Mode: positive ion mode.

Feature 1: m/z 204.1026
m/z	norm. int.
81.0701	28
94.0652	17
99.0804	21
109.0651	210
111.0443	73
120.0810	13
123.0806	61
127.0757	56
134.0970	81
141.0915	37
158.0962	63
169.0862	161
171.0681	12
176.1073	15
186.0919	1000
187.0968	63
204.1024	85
Likely formula C12H13NO2 ([M+H]+, ion C12H14NO2+). Estimated probability 0.76. Retention time: 2.9 min.
Fragment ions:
  204.1024 precursor
  186.0919 C12H12NO+ (loss of H2O)
  158.0962 C11H12N+ (loss of CH2O2)
  134.0970 C9H12N+ (loss of C3H2O2)
  127.0757 C7H11O2+ (loss of C5H3N)
  111.0443 C6H7O2+ (loss of C6H7N)
  109.0651 C7H9O+ (loss of C5H5NO)
Candidates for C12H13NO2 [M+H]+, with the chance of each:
  3-[(phenylamino)methylidene]pentane-2,4-dione, CC(=O)C(=CNc1ccccc1)C(C)=O (25%)
  not listed (75%)

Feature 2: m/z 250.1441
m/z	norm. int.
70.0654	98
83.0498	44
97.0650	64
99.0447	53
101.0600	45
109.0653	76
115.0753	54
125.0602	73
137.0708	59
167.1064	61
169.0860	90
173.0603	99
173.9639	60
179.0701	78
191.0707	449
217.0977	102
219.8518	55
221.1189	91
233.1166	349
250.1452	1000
Ion formula C14H20NO3+; adduct and structure open. Estimated probability 0.99. Retention time: 3.0 min.
Fragment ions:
  250.1452 precursor
  191.0707 C11H11O3+ (loss of C3H9N)
  179.0701 C10H11O3+ (loss of C4H9N)
  173.0603 C11H9O2+ (loss of C3H11NO)
  169.0860 C9H13O3+ (loss of C5H7N)
  167.1064 C10H15O2+ (loss of C4H5NO)
  125.0602 C7H9O2+
  115.0753 C6H11O2+
  109.0653 C7H9O+
  101.0600 C5H9O2+
  99.0447 C5H7O2+
  97.0650 C6H9O+
  83.0498 C5H7O+
  70.0654 C4H8N+

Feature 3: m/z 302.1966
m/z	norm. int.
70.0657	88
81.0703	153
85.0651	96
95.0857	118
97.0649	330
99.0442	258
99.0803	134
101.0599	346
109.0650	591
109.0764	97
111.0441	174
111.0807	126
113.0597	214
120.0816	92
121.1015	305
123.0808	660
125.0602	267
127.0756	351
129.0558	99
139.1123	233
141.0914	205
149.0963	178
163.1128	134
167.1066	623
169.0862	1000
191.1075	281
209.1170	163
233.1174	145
Likely formula C15H24O5 ([M+NH4]+, ion C15H28NO5+). Estimated probability 0.96. Retention time: 3.0 min.
Fragment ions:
  209.1170 C12H17O3+ (loss of C3H11NO2)
  191.1075 C12H15O2+
  169.0862 C9H13O3+
  167.1066 C10H15O2+
  163.1128 C11H15O+
  149.0963 C10H13O+
  141.0914 C8H13O2+
  139.1123 C9H15O+
  129.0558 C6H9O3+
  127.0756 C7H11O2+
  125.0602 C7H9O2+
  121.1015 C9H13+
  113.0597 C6H9O2+
  111.0807 C7H11O+
  111.0441 C6H7O2+
  109.0650 C7H9O+
  101.0599 C5H9O2+
  99.0803 C6H11O+
  99.0442 C5H7O2+
  97.0649 C6H9O+
  95.0857 C7H11+
  85.0651 C5H9O+
  81.0703 C6H9+

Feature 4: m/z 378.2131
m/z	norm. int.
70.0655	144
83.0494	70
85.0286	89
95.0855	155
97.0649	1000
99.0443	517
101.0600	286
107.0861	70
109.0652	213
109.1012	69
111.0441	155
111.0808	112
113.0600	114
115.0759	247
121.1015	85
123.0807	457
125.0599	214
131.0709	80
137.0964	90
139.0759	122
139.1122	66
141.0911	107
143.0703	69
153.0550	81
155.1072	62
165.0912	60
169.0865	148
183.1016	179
Ion formula C17H32NO8+; adduct and structure open. Estimated probability 0.95. Retention time: 3.0 min.
Fragment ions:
  183.1016 C10H15O3+
  169.0865 C9H13O3+
  165.0912 C10H13O2+
  155.1072 C9H15O2+
  153.0550 C8H9O3+
  143.0703 C7H11O3+
  141.0911 C8H13O2+
  139.1122 C9H15O+
  139.0759 C8H11O2+
  137.0964 C9H13O+
  131.0709 C6H11O3+
  125.0599 C7H9O2+
  121.1015 C9H13+
  115.0759 C6H11O2+
  113.0600 C6H9O2+
  111.0808 C7H11O+
  111.0441 C6H7O2+
  109.1012 C8H13+
  109.0652 C7H9O+
  107.0861 C8H11+
  101.0600 C5H9O2+
  99.0443 C5H7O2+
  97.0649 C6H9O+
  95.0855 C7H11+
  85.0286 C4H5O2+
  83.0494 C5H7O+
Candidates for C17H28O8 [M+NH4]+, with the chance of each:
  C(OCC(COCC1CO1)(COCC1CO1)COCC1CO1)C1CO1 (25%)
  not listed (75%)

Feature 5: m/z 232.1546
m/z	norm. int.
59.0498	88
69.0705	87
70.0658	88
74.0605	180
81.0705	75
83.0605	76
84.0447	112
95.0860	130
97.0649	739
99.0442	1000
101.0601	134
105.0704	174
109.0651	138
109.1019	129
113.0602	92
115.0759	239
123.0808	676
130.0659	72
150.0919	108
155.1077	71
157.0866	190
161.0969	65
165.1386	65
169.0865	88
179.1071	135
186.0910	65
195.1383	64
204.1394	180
Likely formula C11H18O4 ([M+NH4]+, ion C11H22NO4+). Estimated probability 0.92. Retention time: 3.0 min.
Fragment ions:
  179.1071 C11H15O2+ (loss of 2 H2O + NH3)
  169.0865 C9H13O3+ (loss of C2H9NO)
  161.0969 C11H13O+ (loss of H9NO3)
  157.0866 C8H13O3+ (loss of C3H9NO)
  155.1077 C9H15O2+ (loss of C2H7NO2)
  150.0919 C9H12NO+ (loss of C2H10O3)
  115.0759 C6H11O2+
  113.0602 C6H9O2+
  109.1019 C8H13+
  109.0651 C7H9O+
  105.0704 C8H9+
  101.0601 C5H9O2+
  99.0442 C5H7O2+
  97.0649 C6H9O+
  95.0860 C7H11+
  81.0705 C6H9+
  69.0705 C5H9+
  59.0498 C3H7O+

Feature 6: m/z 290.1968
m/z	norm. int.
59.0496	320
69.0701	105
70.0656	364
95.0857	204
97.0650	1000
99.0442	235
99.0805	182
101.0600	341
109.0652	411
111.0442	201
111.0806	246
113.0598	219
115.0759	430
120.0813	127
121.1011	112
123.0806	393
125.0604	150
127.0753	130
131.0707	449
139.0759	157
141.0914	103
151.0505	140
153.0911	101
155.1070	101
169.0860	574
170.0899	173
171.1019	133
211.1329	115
Ion formula C14H28NO5+; adduct and structure open. Estimated probability 0.94. Retention time: 3.0 min.
Fragment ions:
  211.1329 C12H19O3+ (loss of C2H9NO2)
  171.1019 C9H15O3+
  155.1070 C9H15O2+
  153.0911 C9H13O2+
  141.0914 C8H13O2+
  139.0759 C8H11O2+
  131.0707 C6H11O3+
  127.0753 C7H11O2+
  125.0604 C7H9O2+
  121.1011 C9H13+
  115.0759 C6H11O2+
  113.0598 C6H9O2+
  111.0806 C7H11O+
  111.0442 C6H7O2+
  109.0652 C7H9O+
  101.0600 C5H9O2+
  99.0805 C6H11O+
  99.0442 C5H7O2+
  97.0650 C6H9O+
  95.0857 C7H11+
  69.0701 C5H9+
  59.0496 C3H7O+

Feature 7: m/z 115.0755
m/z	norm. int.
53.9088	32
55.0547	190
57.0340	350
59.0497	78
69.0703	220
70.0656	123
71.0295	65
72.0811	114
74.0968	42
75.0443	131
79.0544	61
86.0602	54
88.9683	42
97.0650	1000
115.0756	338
Precursor ion composition C6H11O2+; no structure assigned. Possibly an in-source product of scan 4. Retention time: 3.0 min.
Fragment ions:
  115.0756 precursor
  97.0650 C6H9O+ (loss of H2O)
  79.0544 C6H7+ (loss of 2 H2O)
  75.0443 C3H7O2+ (loss of C3H4)
  69.0703 C5H9+ (loss of CH2O2)
  59.0497 C3H7O+ (loss of C3H4O)
  57.0340 C3H5O+ (loss of C3H6O)
  55.0547 C4H7+ (loss of C2H4O2)

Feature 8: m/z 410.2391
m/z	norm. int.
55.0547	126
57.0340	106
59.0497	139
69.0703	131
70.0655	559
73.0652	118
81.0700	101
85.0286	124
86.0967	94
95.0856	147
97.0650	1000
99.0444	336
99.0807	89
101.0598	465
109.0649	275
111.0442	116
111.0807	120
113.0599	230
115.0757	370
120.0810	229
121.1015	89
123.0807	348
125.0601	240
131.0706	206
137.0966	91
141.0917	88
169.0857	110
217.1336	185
Ion formula C18H36NO9+; adduct and structure open. Estimated probability 0.92. Retention time: 3.0 min.
Fragment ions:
  169.0857 C9H13O3+
  141.0917 C8H13O2+
  137.0966 C9H13O+
  131.0706 C6H11O3+
  125.0601 C7H9O2+
  121.1015 C9H13+
  115.0757 C6H11O2+
  113.0599 C6H9O2+
  111.0807 C7H11O+
  111.0442 C6H7O2+
  109.0649 C7H9O+
  101.0598 C5H9O2+
  99.0807 C6H11O+
  99.0444 C5H7O2+
  97.0650 C6H9O+
  95.0856 C7H11+
  85.0286 C4H5O2+
  81.0700 C6H9+
  73.0652 C4H9O+
  69.0703 C5H9+
  59.0497 C3H7O+
  57.0340 C3H5O+
  55.0547 C4H7+

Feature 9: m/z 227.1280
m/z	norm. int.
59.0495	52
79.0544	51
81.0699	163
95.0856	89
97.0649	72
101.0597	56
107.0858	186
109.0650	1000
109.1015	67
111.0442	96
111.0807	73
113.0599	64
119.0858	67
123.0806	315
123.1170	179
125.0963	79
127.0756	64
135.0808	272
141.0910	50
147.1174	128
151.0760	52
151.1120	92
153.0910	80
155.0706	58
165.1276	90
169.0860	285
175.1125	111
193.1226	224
Ion formula C12H19O4+; adduct and structure open. Estimated probability 1.00. Retention time: 3.0 min.
Fragment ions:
  169.0860 C9H13O3+ (loss of C3H6O)
  165.1276 C11H17O+ (loss of CH2O3)
  155.0706 C8H11O3+ (loss of C4H8O)
  153.0910 C9H13O2+ (loss of C3H6O2)
  151.1120 C10H15O+ (loss of C2H4O3)
  151.0760 C9H11O2+ (loss of C3H8O2)
  147.1174 C11H15+ (loss of CH4O4)
  141.0910 C8H13O2+ (loss of C4H6O2)
  135.0808 C9H11O+ (loss of C3H8O3)
  127.0756 C7H11O2+
  125.0963 C8H13O+
  123.1170 C9H15+
  119.0858 C9H11+
  113.0599 C6H9O2+
  111.0807 C7H11O+
  111.0442 C6H7O2+
  109.1015 C8H13+
  109.0650 C7H9O+
  107.0858 C8H11+
  101.0597 C5H9O2+
  97.0649 C6H9O+
  95.0856 C7H11+
  81.0699 C6H9+
  79.0544 C6H7+
  59.0495 C3H7O+

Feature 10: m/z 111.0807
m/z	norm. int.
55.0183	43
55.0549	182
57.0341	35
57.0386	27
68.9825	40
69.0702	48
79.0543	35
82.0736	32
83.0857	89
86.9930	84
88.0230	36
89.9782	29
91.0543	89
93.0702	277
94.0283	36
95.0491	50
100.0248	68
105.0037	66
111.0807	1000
Ion formula C7H11O+; adduct and structure open. Estimated probability 1.00. Retention time: 3.0 min.
Fragment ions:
  111.0807 precursor
  95.0491 C6H7O+ (loss of CH4)
  93.0702 C7H9+ (loss of H2O)
  83.0857 C6H11+ (loss of CO)
  79.0543 C6H7+ (loss of CH4O)
  69.0702 C5H9+ (loss of C2H2O)
  57.0341 C3H5O+ (loss of C4H6)
  55.0549 C4H7+ (loss of C3H4O)
  55.0183 C3H3O+ (loss of C4H8)

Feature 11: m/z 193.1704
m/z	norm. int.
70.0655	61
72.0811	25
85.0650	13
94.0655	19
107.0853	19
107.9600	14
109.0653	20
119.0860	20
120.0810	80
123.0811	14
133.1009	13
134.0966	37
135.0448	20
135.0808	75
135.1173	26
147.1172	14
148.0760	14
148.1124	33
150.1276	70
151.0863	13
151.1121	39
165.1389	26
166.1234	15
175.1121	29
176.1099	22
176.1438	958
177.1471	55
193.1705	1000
Likely formula C12H20N2 ([M+H]+, ion C12H21N2+). Estimated probability 0.78. Retention time: 3.0 min.
Fragment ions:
  193.1705 precursor
  176.1438 C12H18N+ (loss of NH3)
  150.1276 C10H16N+ (loss of C2H5N)
  120.0810 C8H10N+ (loss of C4H11N)
  70.0655 C4H8N+

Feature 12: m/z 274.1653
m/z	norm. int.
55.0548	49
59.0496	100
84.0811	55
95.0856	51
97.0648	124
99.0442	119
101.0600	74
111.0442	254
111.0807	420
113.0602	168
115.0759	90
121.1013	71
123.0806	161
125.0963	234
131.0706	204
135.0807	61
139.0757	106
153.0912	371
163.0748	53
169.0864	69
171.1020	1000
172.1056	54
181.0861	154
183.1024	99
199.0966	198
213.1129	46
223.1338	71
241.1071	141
Likely formula C13H20O5 ([M+NH4]+, ion C13H24NO5+). Estimated probability 0.97. Retention time: 3.0 min.
Fragment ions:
  213.1129 C11H17O4+ (loss of C2H7NO)
  199.0966 C10H15O4+ (loss of C3H9NO)
  183.1024 C10H15O3+ (loss of C3H9NO2)
  181.0861 C10H13O3+ (loss of C3H11NO2)
  171.1020 C9H15O3+
  169.0864 C9H13O3+
  163.0748 C10H11O2+
  153.0912 C9H13O2+
  139.0757 C8H11O2+
  135.0807 C9H11O+
  131.0706 C6H11O3+
  125.0963 C8H13O+
  121.1013 C9H13+
  115.0759 C6H11O2+
  113.0602 C6H9O2+
  111.0807 C7H11O+
  111.0442 C6H7O2+
  101.0600 C5H9O2+
  99.0442 C5H7O2+
  97.0648 C6H9O+
  95.0856 C7H11+
  59.0496 C3H7O+
  55.0548 C4H7+

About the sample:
Species: Homo sapiens
Mass spectrometer: Q Exactive
Study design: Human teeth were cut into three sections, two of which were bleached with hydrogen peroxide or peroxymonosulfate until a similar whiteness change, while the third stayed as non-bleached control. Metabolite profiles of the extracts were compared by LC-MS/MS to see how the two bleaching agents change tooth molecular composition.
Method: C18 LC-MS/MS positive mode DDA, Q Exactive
Treatment: peroxymonosulfate bleaching
Material: tooth crown (enamel and dentin)
Title: phase 3 300 human teeth samples
MassIVE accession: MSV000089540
